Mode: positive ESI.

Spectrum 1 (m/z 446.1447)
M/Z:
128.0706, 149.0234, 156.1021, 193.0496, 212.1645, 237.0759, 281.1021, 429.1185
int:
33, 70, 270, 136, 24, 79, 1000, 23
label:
-, C8H5O3+, C8H14NO2+, C10H9O4+, -, C12H13O5+, C14H17O6+, -
Result: Ion formula probably C22H24NO9+. Retention 9.5 min.

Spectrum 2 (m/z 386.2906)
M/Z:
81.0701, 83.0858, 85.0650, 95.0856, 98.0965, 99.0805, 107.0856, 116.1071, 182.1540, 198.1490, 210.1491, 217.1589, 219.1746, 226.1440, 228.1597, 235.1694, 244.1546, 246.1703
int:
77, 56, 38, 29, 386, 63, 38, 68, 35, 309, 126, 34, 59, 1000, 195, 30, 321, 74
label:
C6H9+, C6H11+, -, -, C6H12N+, C6H11O+, -, C6H14NO+, -, C11H20NO2+, C12H20NO2+, -, -, C12H20NO3+, C12H22NO3+, -, C12H22NO4+, C12H24NO4+
Result: C21H40NO5+; most likely C21H39NO5 as [M+H]+. No structure assigned. Retention 9.9 min.

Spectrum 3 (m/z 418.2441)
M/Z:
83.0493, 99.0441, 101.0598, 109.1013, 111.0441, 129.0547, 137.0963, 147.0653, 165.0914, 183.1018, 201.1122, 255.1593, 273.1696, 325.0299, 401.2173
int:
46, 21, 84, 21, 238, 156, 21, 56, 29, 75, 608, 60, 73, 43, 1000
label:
C5H7O+, -, C5H9O2+, -, C6H7O2+, C6H9O3+, -, C6H11O4+, -, C10H15O3+, C10H17O4+, C14H23O4+, C14H25O5+, -, C20H33O8+ (loss of NH3)
Result: Ion formula C20H36NO8+; adduct and structure open. Retention 9.8 min.

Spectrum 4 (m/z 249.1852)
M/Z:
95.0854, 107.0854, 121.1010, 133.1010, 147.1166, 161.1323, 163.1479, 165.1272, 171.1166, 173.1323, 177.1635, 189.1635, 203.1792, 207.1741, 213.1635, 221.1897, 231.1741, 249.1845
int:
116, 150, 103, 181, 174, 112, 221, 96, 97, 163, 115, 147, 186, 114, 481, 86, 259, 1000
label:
C7H11+, C8H11+, C9H13+, C10H13+, C11H15+, C12H17+ (loss of C4H8O2), C12H19+ (loss of C4H6O2), C11H17O+ (loss of C5H8O), C13H15+ (loss of C3H10O2), C13H17+ (loss of C3H8O2), C13H21+ (loss of C3H4O2), C14H21+ (loss of C2H4O2), C15H23+ (loss of CH2O2), C14H23O+ (loss of C2H2O), C16H21+ (loss of 2 H2O), C15H25O+ (loss of CO), C16H23O+ (loss of H2O), C16H25O2+ precursor
Result: Ion formula C16H25O2+; adduct and structure open. Retention 10.0 min.

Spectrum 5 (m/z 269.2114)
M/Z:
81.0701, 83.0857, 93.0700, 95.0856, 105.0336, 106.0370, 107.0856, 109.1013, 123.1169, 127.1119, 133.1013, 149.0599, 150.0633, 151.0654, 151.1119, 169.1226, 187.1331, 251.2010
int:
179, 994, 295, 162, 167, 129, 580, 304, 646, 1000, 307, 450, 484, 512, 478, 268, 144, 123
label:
C6H9+, C6H11+, C7H9+, C7H11+, C7H5O+, -, C8H11+, C8H13+, C9H15+, C8H15O+, C10H13+, -, -, -, C10H15O+, C10H17O2+, C10H19O3+ (loss of C6H10), C16H27O2+ (loss of H2O)
Result: Ion formula C16H29O3+; adduct and structure open. Retention 10.1 min.

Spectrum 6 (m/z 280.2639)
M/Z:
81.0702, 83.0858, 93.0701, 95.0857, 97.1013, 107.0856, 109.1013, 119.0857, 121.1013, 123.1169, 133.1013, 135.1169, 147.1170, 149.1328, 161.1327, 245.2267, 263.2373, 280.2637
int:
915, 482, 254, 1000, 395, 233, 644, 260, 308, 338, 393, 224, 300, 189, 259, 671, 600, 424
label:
C6H9+, C6H11+, C7H9+, C7H11+, C7H13+, C8H11+, C8H13+, C9H11+, C9H13+, C9H15+, C10H13+, C10H15+, C11H15+, C11H17+, -, C18H29+ (loss of H2O + NH3), C18H31O+ (loss of NH3), C18H34NO+ precursor
Result: Ion formula C18H34NO+; adduct and structure open. Retention 10.1 min.

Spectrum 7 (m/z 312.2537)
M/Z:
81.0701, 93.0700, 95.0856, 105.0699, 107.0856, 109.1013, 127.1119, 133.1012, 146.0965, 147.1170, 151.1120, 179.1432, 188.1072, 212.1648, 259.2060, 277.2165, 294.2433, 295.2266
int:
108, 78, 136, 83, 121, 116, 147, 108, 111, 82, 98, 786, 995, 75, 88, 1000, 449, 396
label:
C6H9+, C7H9+, C7H11+, C8H9+, C8H11+, C8H13+, C8H15O+, C10H13+, -, C11H15+, C10H15O+, C12H19O+, -, C12H22NO2+, C18H27O+ (loss of 2 H2O + NH3), C18H29O2+ (loss of H2O + NH3), C18H32NO2+ (loss of H2O), C18H31O3+ (loss of NH3)
Result: Ion formula C18H34NO3+; adduct and structure open. Retention 9.8 min.

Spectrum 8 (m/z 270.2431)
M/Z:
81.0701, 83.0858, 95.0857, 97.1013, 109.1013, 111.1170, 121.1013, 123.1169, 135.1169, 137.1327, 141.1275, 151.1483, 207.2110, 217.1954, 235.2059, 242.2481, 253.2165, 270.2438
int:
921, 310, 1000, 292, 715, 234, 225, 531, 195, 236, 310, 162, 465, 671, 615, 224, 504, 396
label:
C6H9+, C6H11+, C7H11+, C7H13+, C8H13+, C8H15+, C9H13+, C9H15+, C10H15+, C10H17+, C9H17O+, C11H19+, C15H27+ (loss of CH5NO2), C16H25+ (loss of 2 H2O + NH3), C16H27O+ (loss of H2O + NH3), C15H32NO+ (loss of CO), C16H29O2+ (loss of NH3), C16H32NO2+ precursor
Result: Ion formula C16H32NO2+; adduct and structure open. Retention 10.1 min.

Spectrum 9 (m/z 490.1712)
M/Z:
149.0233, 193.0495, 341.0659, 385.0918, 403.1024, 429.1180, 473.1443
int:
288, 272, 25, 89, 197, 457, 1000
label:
C8H5O3+, C10H9O4+, -, C20H17O8+, C20H19O9+ (loss of C4H9NO), C22H21O9+ (loss of C2H7NO), C24H25O10+ (loss of NH3)
Result: C24H28NO10+; most likely C24H24O10 as [M+NH4]+. No structure assigned. Retention 9.6 min.
Possible structures for C24H24O10 [M+NH4]+ (probability): O=C1OCCOCCOC(=O)c2ccc(cc2)C(=O)OCCOCCOC(=O)c2ccc1cc2 (0.22); O=C1OCCOCCOC(=O)c2cccc(c2)C(=O)OCCOCCOC(=O)c2cccc1c2 (0.13); O=C1OCCOCCOC(=O)c2ccccc2C(=O)OCCOCCOC(=O)c2ccccc21 (0.05); something else (0.60)

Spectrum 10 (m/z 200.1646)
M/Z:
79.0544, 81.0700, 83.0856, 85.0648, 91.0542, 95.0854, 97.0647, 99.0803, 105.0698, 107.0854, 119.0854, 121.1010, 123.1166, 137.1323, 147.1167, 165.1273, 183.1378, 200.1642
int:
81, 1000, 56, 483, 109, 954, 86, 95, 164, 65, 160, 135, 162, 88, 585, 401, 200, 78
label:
C6H7+, C6H9+, C6H11+, C5H9O+, C7H7+, C7H11+, C6H9O+, C6H11O+, C8H9+ (loss of C3H13NO2), C8H11+ (loss of C3H11NO2), C9H11+ (loss of C2H11NO2), C9H13+ (loss of C2H9NO2), C9H15+ (loss of C2H7NO2), C10H17+ (loss of CH5NO2), C11H15+ (loss of 2 H2O + NH3), C11H17O+ (loss of H2O + NH3), C11H19O2+ (loss of NH3), C11H22NO2+ precursor
Result: Ion formula C11H22NO2+; adduct and structure open. Retention 9.6 min.

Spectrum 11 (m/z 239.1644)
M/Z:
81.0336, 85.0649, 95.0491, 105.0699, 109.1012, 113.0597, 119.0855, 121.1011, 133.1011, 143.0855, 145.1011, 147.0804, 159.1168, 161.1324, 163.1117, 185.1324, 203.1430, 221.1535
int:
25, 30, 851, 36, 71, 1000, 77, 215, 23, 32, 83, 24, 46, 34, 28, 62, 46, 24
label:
-, -, C6H7O+, -, C8H13+, C6H9O2+, C9H11+, C9H13+, -, -, C11H13+ (loss of C3H10O3), -, C12H15+ (loss of C2H8O3), -, -, C14H17+ (loss of 3 H2O), C14H19O+ (loss of 2 H2O), -
Result: Ion formula C14H23O3+; adduct and structure open. Retention 10.2 min.

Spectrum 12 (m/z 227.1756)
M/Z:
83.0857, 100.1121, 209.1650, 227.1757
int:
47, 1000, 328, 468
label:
C6H11+, C6H14N+, C12H21N2O+ (loss of H2O), C12H23N2O2+ precursor
Result: Ion formula C12H23N2O2+; adduct and structure open. Retention 9.6 min.

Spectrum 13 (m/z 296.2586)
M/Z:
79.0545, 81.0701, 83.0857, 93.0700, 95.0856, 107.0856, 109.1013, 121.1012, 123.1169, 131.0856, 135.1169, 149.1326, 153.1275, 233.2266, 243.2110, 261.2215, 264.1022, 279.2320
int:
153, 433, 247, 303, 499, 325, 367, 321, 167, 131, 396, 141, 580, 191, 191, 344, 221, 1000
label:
C6H7+, C6H9+, C6H11+, C7H9+, C7H11+, C8H11+, C8H13+, C9H13+, C9H15+, C10H11+, C10H15+, C11H17+, C10H17O+, C17H29+ (loss of CH5NO2), C18H27+ (loss of 2 H2O + NH3), C18H29O+ (loss of H2O + NH3), -, C18H31O2+ (loss of NH3)
Result: Ion formula C18H34NO2+; adduct and structure open. Retention 9.6 min.

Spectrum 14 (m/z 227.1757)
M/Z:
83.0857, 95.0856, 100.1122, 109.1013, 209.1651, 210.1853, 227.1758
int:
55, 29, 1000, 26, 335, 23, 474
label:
C6H11+, -, C6H14N+, -, C12H21N2O+ (loss of H2O), -, C12H23N2O2+ precursor
Result: Ion formula C12H23N2O2+; adduct and structure open. Retention 10.0 min.

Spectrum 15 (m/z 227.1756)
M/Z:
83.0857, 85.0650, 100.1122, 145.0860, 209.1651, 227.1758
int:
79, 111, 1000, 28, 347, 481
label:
C6H11+, C5H9O+, C6H14N+, -, C12H21N2O+ (loss of H2O), C12H23N2O2+ precursor
Result: Ion formula C12H23N2O2+; adduct and structure open. Retention 9.7 min.

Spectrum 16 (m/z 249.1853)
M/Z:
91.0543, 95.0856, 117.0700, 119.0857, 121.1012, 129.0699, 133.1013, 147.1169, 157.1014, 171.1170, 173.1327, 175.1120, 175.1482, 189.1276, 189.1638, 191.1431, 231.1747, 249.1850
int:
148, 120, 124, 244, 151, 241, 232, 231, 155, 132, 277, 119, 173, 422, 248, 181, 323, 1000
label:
C7H7+, C7H11+, C9H9+, C9H11+, C9H13+, C10H9+, C10H13+, C11H15+, -, C13H15+ (loss of C3H10O2), C13H17+ (loss of C3H8O2), C12H15O+ (loss of C4H10O), C13H19+ (loss of C3H6O2), C13H17O+ (loss of C3H8O), C14H21+ (loss of C2H4O2), C13H19O+ (loss of C3H6O), C16H23O+ (loss of H2O), C16H25O2+ precursor
Result: Ion formula C16H25O2+; adduct and structure open. Retention 9.7 min.

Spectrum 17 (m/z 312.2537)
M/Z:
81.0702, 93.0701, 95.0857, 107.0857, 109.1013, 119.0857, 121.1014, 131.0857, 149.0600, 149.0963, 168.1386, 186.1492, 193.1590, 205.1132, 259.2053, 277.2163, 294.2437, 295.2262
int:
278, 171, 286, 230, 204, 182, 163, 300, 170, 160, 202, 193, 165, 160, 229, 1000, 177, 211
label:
C6H9+, C7H9+, C7H11+, C8H11+, C8H13+, C9H11+, C9H13+, C10H11+, C9H9O2+, C10H13O+, C10H18NO+, C10H20NO2+, C13H21O+, -, C18H27O+ (loss of 2 H2O + NH3), C18H29O2+ (loss of H2O + NH3), C18H32NO2+ (loss of H2O), C18H31O3+ (loss of NH3)
Result: Ion formula C18H34NO3+; adduct and structure open. Retention 9.9 min.

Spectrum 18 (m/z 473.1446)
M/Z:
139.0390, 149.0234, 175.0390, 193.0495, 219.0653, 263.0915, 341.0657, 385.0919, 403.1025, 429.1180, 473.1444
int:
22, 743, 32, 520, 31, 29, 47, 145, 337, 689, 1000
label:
-, C8H5O3+, C10H7O3+, C10H9O4+, C12H11O4+, -, C18H13O7+, C20H17O8+ (loss of C4H8O2), C20H19O9+ (loss of C4H6O), C22H21O9+ (loss of C2H4O), C24H25O10+ precursor
Result: Ion formula C24H25O10+; adduct and structure open. Retention 9.6 min.

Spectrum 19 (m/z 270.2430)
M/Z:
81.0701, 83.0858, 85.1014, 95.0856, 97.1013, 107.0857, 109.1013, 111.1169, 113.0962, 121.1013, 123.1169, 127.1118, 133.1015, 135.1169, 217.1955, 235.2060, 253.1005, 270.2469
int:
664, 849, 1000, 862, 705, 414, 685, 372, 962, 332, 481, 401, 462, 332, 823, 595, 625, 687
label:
C6H9+, C6H11+, C6H13+, C7H11+, C7H13+, C8H11+, C8H13+, C8H15+, C7H13O+, C9H13+, C9H15+, C8H15O+, C10H13+, C10H15+, C16H25+ (loss of 2 H2O + NH3), C16H27O+ (loss of H2O + NH3), -, -
Result: Ion formula C16H32NO2+; adduct and structure open. Retention 10.0 min.

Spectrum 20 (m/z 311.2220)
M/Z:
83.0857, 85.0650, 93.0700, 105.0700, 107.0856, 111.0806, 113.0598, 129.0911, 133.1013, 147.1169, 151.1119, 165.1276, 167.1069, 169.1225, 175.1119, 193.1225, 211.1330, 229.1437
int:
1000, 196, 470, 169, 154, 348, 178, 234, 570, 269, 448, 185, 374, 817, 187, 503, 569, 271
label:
C6H11+, C5H9O+, C7H9+, C8H9+, C8H11+, C7H11O+, C6H9O2+, C7H13O2+, C10H13+, C11H15+, C10H15O+, C11H17O+, C10H15O2+, C10H17O2+, -, C12H17O2+, C12H19O3+, C12H21O4+ (loss of C6H10)
Result: Ion formula C18H31O4+; adduct and structure open. Retention 10.0 min.

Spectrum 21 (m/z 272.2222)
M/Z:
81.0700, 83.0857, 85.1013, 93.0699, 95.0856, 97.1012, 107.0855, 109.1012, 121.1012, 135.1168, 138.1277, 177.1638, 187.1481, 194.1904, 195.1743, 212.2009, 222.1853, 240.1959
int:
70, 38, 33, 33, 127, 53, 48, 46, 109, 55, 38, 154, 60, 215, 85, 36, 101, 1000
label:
C6H9+, -, -, -, C7H11+, C7H13+, C8H11+, C8H13+, C9H13+, C10H15+, -, C13H21+ (loss of C2H9NO3), C14H19+ (loss of CH11NO3), C13H24N+ (loss of C2H6O3), C13H23O+ (loss of C2H7NO2), -, C14H24NO+ (loss of CH6O2), C14H26NO2+ (loss of CH4O)
Result: Ion formula C15H30NO3+; adduct and structure open. Retention 9.7 min.

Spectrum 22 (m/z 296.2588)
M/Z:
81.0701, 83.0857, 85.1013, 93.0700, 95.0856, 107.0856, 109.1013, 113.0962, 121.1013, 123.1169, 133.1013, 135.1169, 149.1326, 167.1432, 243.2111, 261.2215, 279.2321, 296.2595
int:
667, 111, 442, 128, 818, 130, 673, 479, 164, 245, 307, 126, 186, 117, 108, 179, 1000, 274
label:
C6H9+, C6H11+, C6H13+, C7H9+, C7H11+, C8H11+, C8H13+, C7H13O+, C9H13+, C9H15+, C10H13+, C10H15+, C11H17+, C11H19O+, C18H27+ (loss of 2 H2O + NH3), C18H29O+ (loss of H2O + NH3), C18H31O2+ (loss of NH3), C18H34NO2+ precursor
Result: Ion formula C18H34NO2+; adduct and structure open. Retention 10.2 min.

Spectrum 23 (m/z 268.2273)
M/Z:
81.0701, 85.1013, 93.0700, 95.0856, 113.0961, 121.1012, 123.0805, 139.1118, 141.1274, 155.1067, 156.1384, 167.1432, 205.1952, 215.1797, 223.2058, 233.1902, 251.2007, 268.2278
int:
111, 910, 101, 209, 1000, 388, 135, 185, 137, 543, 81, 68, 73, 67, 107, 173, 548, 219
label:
C6H9+, C6H13+, C7H9+, C7H11+, C7H13O+, C9H13+, C8H11O+, C9H15O+, C9H17O+, C9H15O2+, C9H18NO+, C11H19O+, C15H25+ (loss of CH5NO2), C16H23+ (loss of 2 H2O + NH3), C15H27O+ (loss of CH3NO), C16H25O+ (loss of H2O + NH3), C16H27O2+ (loss of NH3), C16H30NO2+ precursor
Result: Ion formula C16H30NO2+; adduct and structure open. Retention 9.7 min.

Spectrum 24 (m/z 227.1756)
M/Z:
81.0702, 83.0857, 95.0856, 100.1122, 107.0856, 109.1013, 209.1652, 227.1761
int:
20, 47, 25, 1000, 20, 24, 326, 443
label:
-, C6H11+, -, C6H14N+, -, -, C12H21N2O+ (loss of H2O), C12H23N2O2+ precursor
Result: Ion formula C12H23N2O2+; adduct and structure open. Retention 9.9 min.

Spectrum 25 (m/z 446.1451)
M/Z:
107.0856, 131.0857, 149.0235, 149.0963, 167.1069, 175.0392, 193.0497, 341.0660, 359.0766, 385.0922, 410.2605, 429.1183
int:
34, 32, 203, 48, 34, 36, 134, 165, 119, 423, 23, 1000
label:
-, -, C8H5O3+, C10H13O+, -, -, C10H9O4+, C18H13O7+, C18H15O8+ (loss of C4H9NO), C20H17O8+ (loss of C2H7NO), -, C22H21O9+ (loss of NH3)
Result: C22H24NO9+; most likely C22H20O9 as [M+NH4]+. No structure assigned. Retention 9.8 min.
Possible structures for C22H20O9 [M+NH4]+ (probability): O=C1OCCOCCOC(=O)c2ccc(cc2)C(=O)OCCOC(=O)c2ccc1cc2 (0.26); O=C1OCCOCCOC(=O)c2cccc(c2)C(=O)OCCOC(=O)c2cccc1c2 (0.12); O=C1OCCOCCOC(=O)c2ccccc2C(=O)OCCOC(=O)c2ccccc21 (0.09); something else (0.53)

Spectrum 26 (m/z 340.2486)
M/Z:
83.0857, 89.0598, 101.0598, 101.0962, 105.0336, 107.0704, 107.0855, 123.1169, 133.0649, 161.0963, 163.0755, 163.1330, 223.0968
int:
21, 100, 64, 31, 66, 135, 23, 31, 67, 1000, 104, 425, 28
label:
-, -, C5H9O2+, -, C7H5O+, C4H11O3+, -, -, C9H9O+, C11H13O+, C10H11O2+, C8H19O3+, -
Result: Ion formula C19H34NO4+; adduct and structure open. Retention 10.2 min.

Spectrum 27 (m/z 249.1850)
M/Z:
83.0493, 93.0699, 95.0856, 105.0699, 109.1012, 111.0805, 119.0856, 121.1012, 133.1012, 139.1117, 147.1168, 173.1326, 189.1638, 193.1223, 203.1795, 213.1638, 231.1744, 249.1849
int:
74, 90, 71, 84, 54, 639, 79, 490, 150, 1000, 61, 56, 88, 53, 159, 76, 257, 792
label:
C5H7O+, C7H9+, C7H11+, C8H9+, C8H13+, C7H11O+, C9H11+, C9H13+, C10H13+, C9H15O+, C11H15+, C13H17+ (loss of C3H8O2), C14H21+ (loss of C2H4O2), C12H17O2+ (loss of C4H8), C15H23+ (loss of CH2O2), C16H21+ (loss of 2 H2O), C16H23O+ (loss of H2O), C16H25O2+ precursor
Result: Ion formula C16H25O2+; adduct and structure open. Retention 9.6 min.

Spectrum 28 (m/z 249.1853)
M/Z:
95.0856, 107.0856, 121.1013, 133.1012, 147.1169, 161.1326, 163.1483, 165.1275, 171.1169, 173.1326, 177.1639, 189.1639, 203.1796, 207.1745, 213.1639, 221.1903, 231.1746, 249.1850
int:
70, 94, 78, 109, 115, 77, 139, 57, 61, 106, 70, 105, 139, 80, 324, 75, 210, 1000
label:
C7H11+, C8H11+, C9H13+, C10H13+, C11H15+, C12H17+ (loss of C4H8O2), C12H19+ (loss of C4H6O2), C11H17O+ (loss of C5H8O), C13H15+ (loss of C3H10O2), C13H17+ (loss of C3H8O2), C13H21+ (loss of C3H4O2), C14H21+ (loss of C2H4O2), C15H23+ (loss of CH2O2), C14H23O+ (loss of C2H2O), C16H21+ (loss of 2 H2O), C15H25O+ (loss of CO), C16H23O+ (loss of H2O), C16H25O2+ precursor
Result: Ion formula C16H25O2+; adduct and structure open. Retention 10.1 min.

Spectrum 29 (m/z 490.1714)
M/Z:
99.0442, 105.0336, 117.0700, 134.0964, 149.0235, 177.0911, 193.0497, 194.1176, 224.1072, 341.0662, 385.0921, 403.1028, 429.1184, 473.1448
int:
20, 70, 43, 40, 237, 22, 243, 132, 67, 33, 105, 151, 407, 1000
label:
-, C7H5O+, C9H9+, -, C8H5O3+, -, C10H9O4+, C11H16NO2+, C15H14NO+, -, C20H17O8+, C20H19O9+ (loss of C4H9NO), C22H21O9+ (loss of C2H7NO), C24H25O10+ (loss of NH3)
Result: C24H28NO10+; most likely C24H24O10 as [M+NH4]+. No structure assigned. Class: Carboxylic acids and derivatives. Retention 9.7 min.
Possible structures for C24H24O10 [M+NH4]+ (probability): O=C1OCCOCCOC(=O)c2ccc(cc2)C(=O)OCCOCCOC(=O)c2ccc1cc2 (0.22); O=C1OCCOCCOC(=O)c2cccc(c2)C(=O)OCCOCCOC(=O)c2cccc1c2 (0.13); O=C1OCCOCCOC(=O)c2ccccc2C(=O)OCCOCCOC(=O)c2ccccc21 (0.05); something else (0.60)

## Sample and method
Source given for the study: environmental samples
Mass spectrometer: Q Exactive
Setting: coral reef
Material: reef water dissolved organic matter
Data set: Moorea2021 Diel PearlJam Recharge
Repository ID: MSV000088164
